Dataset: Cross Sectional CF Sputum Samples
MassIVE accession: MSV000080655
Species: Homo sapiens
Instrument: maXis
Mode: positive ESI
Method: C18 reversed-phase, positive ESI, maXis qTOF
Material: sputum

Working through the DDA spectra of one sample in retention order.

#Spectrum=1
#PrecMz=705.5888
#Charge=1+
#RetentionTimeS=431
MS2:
104.1089   9
120.0815   6 = C8H10N+
121.1010   5 = C9H13+
124.9995   12 = C2H6O4P+
135.0045   8
139.0533   7 = C11H7+
156.0804   7 = C11H10N+
173.0613   6
184.0739   100
184.1099   12 = C6H19NO3P+
185.0752   12
186.0773   6
198.9753   6
233.2363   6
291.2465   5
343.2108   6
360.1567   6
486.9734   6
511.2781   6
532.3518   6
592.2435   5
672.0787   5
Call: [M+H]+ of SM 34:0;O2, C39H81N2O6P (rule-based lipid annotation). Sum composition; the individual chains are not resolved.

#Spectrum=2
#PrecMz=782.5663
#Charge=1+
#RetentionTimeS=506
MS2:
121.1009   4 = C9H13+
146.9830   52 = C4H4O4P+
164.9908   11
184.0725   83
185.0784   5
265.2464   7
302.0963   4
504.3477   5
577.5167   26
578.5265   12
597.4945   5
599.4985   32
600.5033   23
601.4998   4
602.5190   5
723.4907   35 = C39H73NaO8P+ (C3H9N lost)
724.4936   18 = C38H72NNaO8P+ (C4H10 lost)
725.5414   6 = C40H79NaO7P+ (C2H3NO lost)
726.5054   6 = C38H74NNaO8P+ (C4H8 lost)
780.4987   5
780.5558   5
782.5669   100 = C42H82NNaO8P+ precursor
Call: The ion is C42H82NNaO8P+. Estimated probability 1.00.

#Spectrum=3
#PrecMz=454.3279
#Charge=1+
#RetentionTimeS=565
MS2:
82.0053   12 = C4H2O2+•
98.9851   10
103.9203   8
121.1064   9
132.9864   12
151.0087   8
157.1053   8
160.0391   9 = C9H6NO2+
171.0354   11
188.0315   100 = C8H7NNaO3+
188.0583   10
189.0355   23
190.0246   11
206.0365   10
208.9055   12
227.1321   8
241.0360   10
286.3011   11
333.1471   13
354.2021   9 = C20H29NNaO3+ (C7H16 lost)
366.4122   10
380.3398   13
Call: The ion is C27H45NNaO3+. This ion alone may not settle the call. Estimated probability 0.93.

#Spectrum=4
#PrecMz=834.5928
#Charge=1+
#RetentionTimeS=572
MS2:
127.0368   7
175.9551   8
184.0743   27
198.2166   7
236.2365   24 = C16H30N+
237.2419   12
252.2754   8
264.2672   45 = C18H34N+
265.2692   8
406.6856   8
462.4590   9
474.4646   8 = C32H60NO+
491.4710   8
492.4768   100 = C32H62NO2+
492.8849   7
493.4799   43
766.5554   8
776.5878   15 = C42H82NO11+ (C2H2O2 lost)
778.6062   10 = C42H84NO11+ (C2O2 lost)
816.5778   17 = C44H82NO12+ (H2O lost)
817.5823   19
830.6827   10
Call: Ion C44H84NO13+, likely [M+H]+ of C44H83NO13; structure open. Likely class: Sphingolipids. Estimated probability 0.99.

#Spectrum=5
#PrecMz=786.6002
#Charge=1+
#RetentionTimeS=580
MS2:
104.1111   5
113.8561   4
146.9821   4
184.0732   100
184.0992   8
185.0785   11
251.2656   5
339.2943   6
358.7553   4
544.0757   4
577.5104   6
599.5057   6
601.5173   4 = C39H69O4+ (C5H16NO4P lost)
603.5331   5 = C39H71O4+ (C5H14NO4P lost)
605.5494   21 = C39H73O4+ (C5H12NO4P lost)
627.6134   4
647.6312   5 = C43H83O3+ (CH2NO5P lost)
724.5036   5
725.5269   4
728.5137   6
784.5702   5
786.6039   7 = C44H85NO8P+ precursor
Call: The ion is C44H85NO8P+. Likely class: Glycerophospholipids. Estimated probability 1.00.

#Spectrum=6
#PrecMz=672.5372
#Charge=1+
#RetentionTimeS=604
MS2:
123.1153   16
131.0700   13 = C6H11O3+
137.1355   13
203.0315   14
233.9716   15
236.2357   49 = C16H30N+
237.2379   25
238.2418   15
253.2669   17
259.1790   14
262.2475   14
264.2679   100 = C18H34N+
265.2666   16
271.3387   15
366.9375   14
386.1537   14
420.2835   16
443.2436   16
475.4785   15
492.1591   17
492.4890   19
654.5349   19
Call: Lipid: HexCer 32:1;O2 (C38H73NO8, [M+H]+). Only the total of carbons and double bonds is known.

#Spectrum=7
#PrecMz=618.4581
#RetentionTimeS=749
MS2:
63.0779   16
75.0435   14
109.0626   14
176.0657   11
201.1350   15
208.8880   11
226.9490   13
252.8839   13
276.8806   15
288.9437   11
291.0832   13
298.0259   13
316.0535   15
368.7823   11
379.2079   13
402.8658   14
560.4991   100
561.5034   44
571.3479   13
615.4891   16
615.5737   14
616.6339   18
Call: No annotation.

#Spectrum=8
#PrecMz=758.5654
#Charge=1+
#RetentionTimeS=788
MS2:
90.9760   10
97.0760   8
123.1264   10
146.9821   7
158.9657   10
164.0907   8 = C6H14NO4+
166.0957   9
184.0728   100
216.9219   16
226.9523   22
227.9629   9
231.1554   10
234.0173   9
243.9397   12
270.9883   8
314.0993   8 = C10H21NO8P+
318.8913   9
340.2821   8 = C20H38NO3+
352.9031   14
362.9286   8
451.2609   10
582.8239   9
Call: Lipid PC 34:2 (C42H80NO8P, [M+H]+); chains and positions are not fixed. Estimated probability 0.94.
